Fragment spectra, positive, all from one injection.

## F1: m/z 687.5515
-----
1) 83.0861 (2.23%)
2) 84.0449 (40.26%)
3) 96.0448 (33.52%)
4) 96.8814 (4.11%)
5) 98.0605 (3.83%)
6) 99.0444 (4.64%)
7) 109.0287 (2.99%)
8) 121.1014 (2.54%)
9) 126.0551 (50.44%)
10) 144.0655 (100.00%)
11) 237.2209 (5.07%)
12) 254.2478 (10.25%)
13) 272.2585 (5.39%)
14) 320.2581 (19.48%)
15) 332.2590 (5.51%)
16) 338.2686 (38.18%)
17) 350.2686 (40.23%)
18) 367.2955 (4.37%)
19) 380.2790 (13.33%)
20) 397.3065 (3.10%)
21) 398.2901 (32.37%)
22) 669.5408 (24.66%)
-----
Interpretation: C38H75N2O8+; most likely C38H74N2O8 as [M+H]+. No structure assigned. Confidence 0.82. Eluted at 777 s.
Ranked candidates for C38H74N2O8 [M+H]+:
  CC(C)CCCCCCCCCCC(O)CC(=O)NC1C(O)OC(CO)C(O)C1NC(=O)CC(O)CCCCCCCCCCC(C)C (in silico) 6%
  CCCCCCCCCCCCCC(O)CC(=O)NC1C(O)OC(CO)C(O)C1NC(=O)CC(O)CCCCCCCCCCCCC (in silico) 5%
  other 89%

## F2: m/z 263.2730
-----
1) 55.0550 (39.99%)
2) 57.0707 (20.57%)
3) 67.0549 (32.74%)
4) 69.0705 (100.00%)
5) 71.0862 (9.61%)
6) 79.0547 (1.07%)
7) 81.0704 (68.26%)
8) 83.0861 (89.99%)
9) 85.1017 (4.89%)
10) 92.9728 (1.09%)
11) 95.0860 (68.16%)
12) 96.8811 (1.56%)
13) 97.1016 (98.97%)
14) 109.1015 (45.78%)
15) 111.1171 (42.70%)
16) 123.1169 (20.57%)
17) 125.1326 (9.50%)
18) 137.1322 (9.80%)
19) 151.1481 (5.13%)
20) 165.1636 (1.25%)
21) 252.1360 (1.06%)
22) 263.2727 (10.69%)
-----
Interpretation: Ion formula C19H35+; adduct and structure open. Confidence 1.00. Eluted at 772 s.

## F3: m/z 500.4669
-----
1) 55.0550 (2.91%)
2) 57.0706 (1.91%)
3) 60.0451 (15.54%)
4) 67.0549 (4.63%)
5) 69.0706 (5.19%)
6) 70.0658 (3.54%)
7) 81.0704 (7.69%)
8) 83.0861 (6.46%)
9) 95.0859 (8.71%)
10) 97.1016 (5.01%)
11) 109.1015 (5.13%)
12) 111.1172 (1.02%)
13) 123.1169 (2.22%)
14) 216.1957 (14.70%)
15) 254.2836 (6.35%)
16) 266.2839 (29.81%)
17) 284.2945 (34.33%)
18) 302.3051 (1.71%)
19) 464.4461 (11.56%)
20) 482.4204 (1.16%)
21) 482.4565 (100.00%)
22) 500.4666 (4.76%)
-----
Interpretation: Ion formula C30H62NO4+; adduct and structure open. Class: Sphingolipids. Confidence 1.00. Eluted at 804 s.

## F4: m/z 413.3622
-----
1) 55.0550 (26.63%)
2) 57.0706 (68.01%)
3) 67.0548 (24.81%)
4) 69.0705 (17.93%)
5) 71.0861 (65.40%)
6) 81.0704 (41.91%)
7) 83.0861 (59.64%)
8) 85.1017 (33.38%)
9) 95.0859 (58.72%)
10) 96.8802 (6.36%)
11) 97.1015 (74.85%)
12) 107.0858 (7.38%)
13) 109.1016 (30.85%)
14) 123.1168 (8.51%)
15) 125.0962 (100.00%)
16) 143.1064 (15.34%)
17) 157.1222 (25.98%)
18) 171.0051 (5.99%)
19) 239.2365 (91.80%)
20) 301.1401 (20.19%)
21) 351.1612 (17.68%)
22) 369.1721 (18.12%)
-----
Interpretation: Main product ions: 239.2365 C16H31O+, 125.0962 C8H13O+, 97.1015 C7H13+. C25H49O4+; most likely C25H48O4 as [M+H]+. No structure assigned. Confidence 0.93. Eluted at 782 s.

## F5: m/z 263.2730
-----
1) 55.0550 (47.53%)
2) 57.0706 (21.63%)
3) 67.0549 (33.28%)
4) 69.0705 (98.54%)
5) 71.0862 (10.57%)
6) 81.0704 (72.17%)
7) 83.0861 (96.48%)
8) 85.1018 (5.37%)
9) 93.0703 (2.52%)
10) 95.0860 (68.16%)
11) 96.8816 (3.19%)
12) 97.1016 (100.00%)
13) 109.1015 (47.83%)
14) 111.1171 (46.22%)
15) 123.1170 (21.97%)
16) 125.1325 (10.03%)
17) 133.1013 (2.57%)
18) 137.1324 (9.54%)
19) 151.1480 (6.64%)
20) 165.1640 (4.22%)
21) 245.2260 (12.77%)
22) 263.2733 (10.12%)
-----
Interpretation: Main product ions: 109.1015 C8H13+, 97.1016 C7H13+, 95.0860 C7H11+, 83.0861 C6H11+, 81.0704 C6H9+, 69.0705 C5H9+. Ion formula C19H35+; adduct and structure open. Confidence 1.00. Eluted at 691 s.

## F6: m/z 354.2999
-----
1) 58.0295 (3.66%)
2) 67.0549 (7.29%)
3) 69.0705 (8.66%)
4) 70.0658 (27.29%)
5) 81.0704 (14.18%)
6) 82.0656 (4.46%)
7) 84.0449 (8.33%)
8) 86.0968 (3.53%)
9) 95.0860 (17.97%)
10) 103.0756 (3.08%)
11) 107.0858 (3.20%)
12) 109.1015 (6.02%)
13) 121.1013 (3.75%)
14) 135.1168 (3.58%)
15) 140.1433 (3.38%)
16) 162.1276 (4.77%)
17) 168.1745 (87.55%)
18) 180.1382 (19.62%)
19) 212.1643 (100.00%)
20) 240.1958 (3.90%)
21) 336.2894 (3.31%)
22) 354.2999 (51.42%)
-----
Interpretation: Fragment formulas: 212.1643 C12H22NO2+, 168.1745 C11H22N+, 70.0658 C4H8N+. Ion formula C21H40NO3+; adduct and structure open. Confidence 0.99. Eluted at 725 s.

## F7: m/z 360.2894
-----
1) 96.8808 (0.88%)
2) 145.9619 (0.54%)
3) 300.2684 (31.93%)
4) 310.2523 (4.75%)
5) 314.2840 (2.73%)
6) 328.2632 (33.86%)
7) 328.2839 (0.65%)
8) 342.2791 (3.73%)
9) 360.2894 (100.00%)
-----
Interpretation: Fragments: 342.2791 C23H36NO+, 328.2632 C22H34NO+, 314.2840 C22H36N+, 300.2684 C21H34N+. Ion formula C23H38NO2+; adduct and structure open. Confidence 0.99. Eluted at 695 s.

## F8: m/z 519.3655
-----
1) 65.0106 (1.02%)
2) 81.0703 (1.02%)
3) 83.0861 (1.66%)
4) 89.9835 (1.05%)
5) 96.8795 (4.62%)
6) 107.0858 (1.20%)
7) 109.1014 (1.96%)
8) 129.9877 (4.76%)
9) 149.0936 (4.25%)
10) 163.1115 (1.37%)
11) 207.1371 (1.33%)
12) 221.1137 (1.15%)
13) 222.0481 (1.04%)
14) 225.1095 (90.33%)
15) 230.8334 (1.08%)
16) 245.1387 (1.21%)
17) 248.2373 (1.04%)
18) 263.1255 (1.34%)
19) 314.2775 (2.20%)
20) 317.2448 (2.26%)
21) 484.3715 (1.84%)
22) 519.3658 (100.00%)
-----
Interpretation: C29H52NaO6+; most likely C29H52O6 as [M+Na]+. No structure assigned. Class: Fatty Acyls. Confidence 0.94. Eluted at 704 s.

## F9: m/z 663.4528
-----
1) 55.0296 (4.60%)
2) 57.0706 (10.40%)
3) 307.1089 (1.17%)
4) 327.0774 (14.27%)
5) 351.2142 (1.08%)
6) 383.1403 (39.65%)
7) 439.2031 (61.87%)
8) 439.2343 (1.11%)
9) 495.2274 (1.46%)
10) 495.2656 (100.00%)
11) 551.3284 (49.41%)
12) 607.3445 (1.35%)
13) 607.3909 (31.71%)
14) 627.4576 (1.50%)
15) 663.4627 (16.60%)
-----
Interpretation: Assigned ions: 495.2656 C30H40O4P+, 439.2031 C26H32O4P+. Ion formula C42H64O4P+; adduct and structure open. Confidence 1.00. Eluted at 766 s.

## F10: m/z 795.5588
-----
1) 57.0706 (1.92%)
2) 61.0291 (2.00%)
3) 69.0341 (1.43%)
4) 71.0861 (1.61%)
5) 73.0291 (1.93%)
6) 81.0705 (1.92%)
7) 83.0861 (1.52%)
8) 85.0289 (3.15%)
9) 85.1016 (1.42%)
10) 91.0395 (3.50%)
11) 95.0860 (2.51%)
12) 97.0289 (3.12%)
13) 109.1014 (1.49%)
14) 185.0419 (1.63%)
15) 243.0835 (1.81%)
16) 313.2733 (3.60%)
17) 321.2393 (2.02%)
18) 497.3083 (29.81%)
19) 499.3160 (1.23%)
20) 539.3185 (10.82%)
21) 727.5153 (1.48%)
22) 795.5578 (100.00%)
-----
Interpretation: Peaks explained: 539.3185 C27H48NaO9+, 497.3083 C25H46NaO8+, 97.0289 C5H5O2+, 95.0860 C7H11+, 91.0395 C3H7O3+, 85.0289 C4H5O2+. C43H80NaO11+; most likely C43H80O11 as [M+Na]+. No structure assigned. Confidence 0.94. Eluted at 780 s.

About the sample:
Source given for the study: environmental samples
Preparation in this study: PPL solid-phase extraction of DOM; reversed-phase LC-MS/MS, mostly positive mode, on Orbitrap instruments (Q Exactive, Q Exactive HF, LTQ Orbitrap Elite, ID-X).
Sample: method: laboratory 9; extract: PPL solid-phase extraction; material: algae extract
Dataset: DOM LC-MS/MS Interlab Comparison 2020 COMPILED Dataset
